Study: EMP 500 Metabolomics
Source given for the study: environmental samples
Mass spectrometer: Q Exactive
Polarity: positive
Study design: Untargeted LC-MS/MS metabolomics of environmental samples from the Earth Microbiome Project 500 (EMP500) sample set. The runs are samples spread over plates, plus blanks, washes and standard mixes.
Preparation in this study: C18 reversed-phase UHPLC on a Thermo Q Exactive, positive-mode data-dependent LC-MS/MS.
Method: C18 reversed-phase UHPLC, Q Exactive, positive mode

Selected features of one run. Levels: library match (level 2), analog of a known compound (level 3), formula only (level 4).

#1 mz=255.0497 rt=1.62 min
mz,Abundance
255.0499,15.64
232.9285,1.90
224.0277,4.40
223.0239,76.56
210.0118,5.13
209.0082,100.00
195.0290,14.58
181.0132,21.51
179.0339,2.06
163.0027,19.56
Ion C11H11O7+, likely [M+H]+ of C11H10O7; structure open.
Structure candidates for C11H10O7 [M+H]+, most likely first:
- COC(=O)c1cc(=O)c(O)cc(O)c1C(=O)OC (in silico): 0.09
- COC(=O)C1=C(C(=O)OC)C(=O)C(OC)=CC1=O: 0.06
- trimethyl 5-oxocyclopenta-1,3-diene-1,2,4-tricarboxylate, COC(=O)C1=CC(C(=O)OC)=C(C(=O)OC)C1=O: 0.04
- not listed: 0.81
Peaks:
- 255.0499 = precursor
- 223.0239 = C10H7O6+
- 209.0082 = C9H5O6+
- 195.0290 = C9H7O5+
- 181.0132 = C8H5O5+

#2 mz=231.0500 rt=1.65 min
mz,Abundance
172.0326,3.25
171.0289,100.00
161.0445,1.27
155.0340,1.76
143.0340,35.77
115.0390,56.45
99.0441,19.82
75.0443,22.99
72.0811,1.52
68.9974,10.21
The ion is C9H11O7+.
Peaks:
- 171.0289 = C7H7O5+
- 143.0340 = C6H7O4+
- 115.0390 = C5H7O3+
- 99.0441 = C5H7O2+
- 75.0443 = C3H7O2+
- 68.9974 = C3HO2+

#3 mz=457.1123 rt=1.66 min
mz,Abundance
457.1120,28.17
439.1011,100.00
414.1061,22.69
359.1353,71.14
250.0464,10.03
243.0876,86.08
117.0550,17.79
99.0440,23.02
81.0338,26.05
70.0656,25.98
[M+H]+, C17H21N4O9P, Cc1cc2nc3c(=O)[nH]c(=O)nc-3n(CC(O)C(O)C(O)COP(=O)(O)O)c2cc1C, flavin mononucleotide [level 2].
Peaks:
- 457.1120 = precursor
- 439.1011 = C17H20N4O8P+
- 414.1061 = C16H21N3O8P+
- 359.1353 = C17H19N4O5+
- 117.0550 = C5H9O3+
- 99.0440 = C5H7O2+
- 81.0338 = C5H5O+
- 70.0656 = C4H8N+

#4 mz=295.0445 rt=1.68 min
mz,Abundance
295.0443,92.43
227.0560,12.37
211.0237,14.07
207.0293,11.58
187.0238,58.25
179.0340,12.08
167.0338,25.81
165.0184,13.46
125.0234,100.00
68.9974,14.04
Ion C13H11O8+, likely [M+H]+ of C13H10O8; structure open.
Peaks:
- 295.0443 = precursor
- 211.0237 = C9H7O6+
- 207.0293 = C10H7O5+
- 187.0238 = C7H7O6+
- 179.0340 = C9H7O4+
- 167.0338 = C8H7O4+
- 165.0184 = C8H5O4+
- 125.0234 = C6H5O3+
- 68.9974 = C3HO2+

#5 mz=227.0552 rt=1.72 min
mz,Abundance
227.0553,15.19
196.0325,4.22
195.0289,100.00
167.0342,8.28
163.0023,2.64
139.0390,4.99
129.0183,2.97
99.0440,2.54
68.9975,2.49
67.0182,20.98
The ion is C10H11O6+.
Peaks:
- 227.0553 = precursor
- 195.0289 = C9H7O5+
- 167.0342 = C8H7O4+
- 139.0390 = C7H7O3+
- 67.0182 = C4H3O+

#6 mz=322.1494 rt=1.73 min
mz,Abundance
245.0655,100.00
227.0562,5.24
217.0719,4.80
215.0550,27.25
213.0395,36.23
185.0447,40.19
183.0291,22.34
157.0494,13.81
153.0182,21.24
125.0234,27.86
Ion C13H24NO8+, likely [M+NH4]+ of C13H20O8; structure open.
Peaks:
- 245.0655 = C10H13O7+
- 227.0562 = C10H11O6+
- 217.0719 = C9H13O6+
- 157.0494 = C7H9O4+
- 153.0182 = C7H5O4+
- 125.0234 = C6H5O3+

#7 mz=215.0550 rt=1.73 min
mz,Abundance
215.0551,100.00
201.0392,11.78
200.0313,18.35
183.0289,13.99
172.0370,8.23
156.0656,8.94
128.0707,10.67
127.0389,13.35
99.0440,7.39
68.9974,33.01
Ion C9H11O6+, likely [M+H]+ of C9H10O6; structure open.
Peaks:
- 215.0551 = precursor
- 201.0392 = C8H9O6+
- 200.0313 = C8H8O6+•
- 183.0289 = C8H7O5+
- 172.0370 = C7H8O5+•
- 127.0389 = C6H7O3+
- 99.0440 = C5H7O2+
- 68.9974 = C3HO2+

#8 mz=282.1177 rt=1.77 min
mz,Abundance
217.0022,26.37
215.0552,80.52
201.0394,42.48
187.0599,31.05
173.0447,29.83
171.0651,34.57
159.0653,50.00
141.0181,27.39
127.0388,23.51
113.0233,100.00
Ion C10H20NO8+, likely [M+NH4]+ of C10H16O8; structure open.
Peaks:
- 215.0552 = C9H11O6+
- 201.0394 = C8H9O6+
- 187.0599 = C8H11O5+
- 173.0447 = C7H9O5+
- 171.0651 = C8H11O4+
- 159.0653 = C7H11O4+
- 141.0181 = C6H5O4+
- 127.0388 = C6H7O3+
- 113.0233 = C5H5O3+

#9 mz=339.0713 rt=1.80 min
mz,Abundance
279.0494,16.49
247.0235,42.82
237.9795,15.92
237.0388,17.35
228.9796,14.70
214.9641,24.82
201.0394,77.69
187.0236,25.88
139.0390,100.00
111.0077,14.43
The ion is C15H15O9+. This ion alone may not settle the call.
Peaks:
- 279.0494 = C13H11O7+
- 247.0235 = C12H7O6+
- 237.0388 = C11H9O6+
- 201.0394 = C8H9O6+
- 187.0236 = C7H7O6+
- 139.0390 = C7H7O3+
- 111.0077 = C5H3O3+

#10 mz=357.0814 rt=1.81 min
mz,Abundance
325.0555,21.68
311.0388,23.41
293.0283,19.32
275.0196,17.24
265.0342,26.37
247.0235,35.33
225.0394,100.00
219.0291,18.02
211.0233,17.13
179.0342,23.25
The ion is C15H17O10+.
Peaks:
- 325.0555 = C14H13O9+
- 311.0388 = C13H11O9+
- 293.0283 = C13H9O8+
- 275.0196 = C13H7O7+
- 265.0342 = C12H9O7+
- 247.0235 = C12H7O6+
- 225.0394 = C10H9O6+
- 219.0291 = C11H7O5+
- 211.0233 = C9H7O6+
- 179.0342 = C9H7O4+

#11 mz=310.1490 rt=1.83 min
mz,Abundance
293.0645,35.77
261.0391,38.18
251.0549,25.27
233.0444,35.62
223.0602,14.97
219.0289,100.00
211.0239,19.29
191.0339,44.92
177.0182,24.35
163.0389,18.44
Unknown.

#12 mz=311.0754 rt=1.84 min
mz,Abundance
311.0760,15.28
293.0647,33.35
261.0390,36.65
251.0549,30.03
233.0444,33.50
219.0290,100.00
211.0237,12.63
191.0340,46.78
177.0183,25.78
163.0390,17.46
Ion C14H15O8+, likely [M+H]+ of C14H14O8; structure open.
Peaks:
- 311.0760 = precursor
- 293.0647 = C14H13O7+
- 261.0390 = C13H9O6+
- 251.0549 = C12H11O6+
- 233.0444 = C12H9O5+
- 219.0290 = C11H7O5+
- 211.0237 = C9H7O6+
- 191.0340 = C10H7O4+
- 177.0183 = C9H5O4+
- 163.0390 = C9H7O3+

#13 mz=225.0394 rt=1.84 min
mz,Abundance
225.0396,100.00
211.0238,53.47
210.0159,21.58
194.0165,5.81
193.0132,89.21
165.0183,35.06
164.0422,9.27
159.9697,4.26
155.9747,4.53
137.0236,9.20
The ion is C10H9O6+.
Peaks:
- 225.0396 = precursor
- 211.0238 = C9H7O6+
- 210.0159 = C9H6O6+•
- 193.0132 = C9H5O5+
- 165.0183 = C8H5O4+
- 137.0236 = C7H5O3+

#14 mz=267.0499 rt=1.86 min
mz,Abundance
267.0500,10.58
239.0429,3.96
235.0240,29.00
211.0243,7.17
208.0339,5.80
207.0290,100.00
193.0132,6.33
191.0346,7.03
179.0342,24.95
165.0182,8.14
The ion is C12H11O7+.
Peaks:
- 267.0500 = precursor
- 235.0240 = C11H7O6+
- 211.0243 = C9H7O6+
- 207.0290 = C10H7O5+
- 193.0132 = C9H5O5+
- 191.0346 = C10H7O4+
- 179.0342 = C9H7O4+
- 165.0182 = C8H5O4+

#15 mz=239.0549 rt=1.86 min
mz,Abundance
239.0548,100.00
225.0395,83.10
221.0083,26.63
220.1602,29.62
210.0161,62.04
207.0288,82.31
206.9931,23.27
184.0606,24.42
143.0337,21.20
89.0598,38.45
The ion is C11H11O6+.
Peaks:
- 239.0548 = precursor
- 225.0395 = C10H9O6+
- 210.0161 = C9H6O6+•
- 207.0288 = C10H7O5+
- 143.0337 = C6H7O4+

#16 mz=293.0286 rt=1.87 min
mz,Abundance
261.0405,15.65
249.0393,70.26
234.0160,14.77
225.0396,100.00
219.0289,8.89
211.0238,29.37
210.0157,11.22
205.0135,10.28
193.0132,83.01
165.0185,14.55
Best ion formula, uncertain: C13H9O8+.
Peaks:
- 249.0393 = C12H9O6+
- 234.0160 = C11H6O6+•
- 219.0289 = C11H7O5+
- 211.0238 = C9H7O6+
- 210.0157 = C9H6O6+•
- 193.0132 = C9H5O5+
- 165.0185 = C8H5O4+

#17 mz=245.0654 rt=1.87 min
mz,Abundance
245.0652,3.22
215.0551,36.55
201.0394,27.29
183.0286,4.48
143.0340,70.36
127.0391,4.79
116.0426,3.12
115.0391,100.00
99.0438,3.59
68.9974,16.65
Ion C10H13O7+, likely [M+H]+ of C10H12O7; structure open.
Peaks:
- 245.0652 = precursor
- 215.0551 = C9H11O6+
- 201.0394 = C8H9O6+
- 183.0286 = C8H7O5+
- 143.0340 = C6H7O4+
- 127.0391 = C6H7O3+
- 115.0391 = C5H7O3+
- 68.9974 = C3HO2+

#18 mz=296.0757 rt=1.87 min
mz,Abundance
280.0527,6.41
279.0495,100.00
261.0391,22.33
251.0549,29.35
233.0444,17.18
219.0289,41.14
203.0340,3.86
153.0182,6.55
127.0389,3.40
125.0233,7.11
Ion C13H14NO7+, likely [M+NH4]+ of C13H10O7; structure open.
Peaks:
- 279.0495 = C13H11O7+
- 261.0391 = C13H9O6+
- 251.0549 = C12H11O6+
- 233.0444 = C12H9O5+
- 219.0289 = C11H7O5+
- 153.0182 = C7H5O4+
- 125.0233 = C6H5O3+

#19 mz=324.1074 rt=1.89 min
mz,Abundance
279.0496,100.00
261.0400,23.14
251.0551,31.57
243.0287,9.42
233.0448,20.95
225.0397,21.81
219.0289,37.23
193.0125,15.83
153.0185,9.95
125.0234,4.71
The ion is C15H18NO7+.
Peaks:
- 279.0496 = C13H11O7+
- 261.0400 = C13H9O6+
- 251.0551 = C12H11O6+
- 243.0287 = C13H7O5+
- 233.0448 = C12H9O5+
- 225.0397 = C10H9O6+
- 219.0289 = C11H7O5+
- 193.0125 = C9H5O5+
- 153.0185 = C7H5O4+
- 125.0234 = C6H5O3+

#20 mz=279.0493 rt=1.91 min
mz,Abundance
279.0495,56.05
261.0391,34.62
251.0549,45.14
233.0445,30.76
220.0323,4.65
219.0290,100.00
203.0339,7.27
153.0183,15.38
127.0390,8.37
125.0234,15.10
The ion is C13H11O7+. May be an in-source fragment of 18.
Peaks:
- 279.0495 = precursor
- 261.0391 = C13H9O6+
- 251.0549 = C12H11O6+
- 233.0445 = C12H9O5+
- 219.0290 = C11H7O5+
- 203.0339 = C11H7O4+
- 153.0183 = C7H5O4+
- 127.0390 = C6H7O3+
- 125.0234 = C6H5O3+
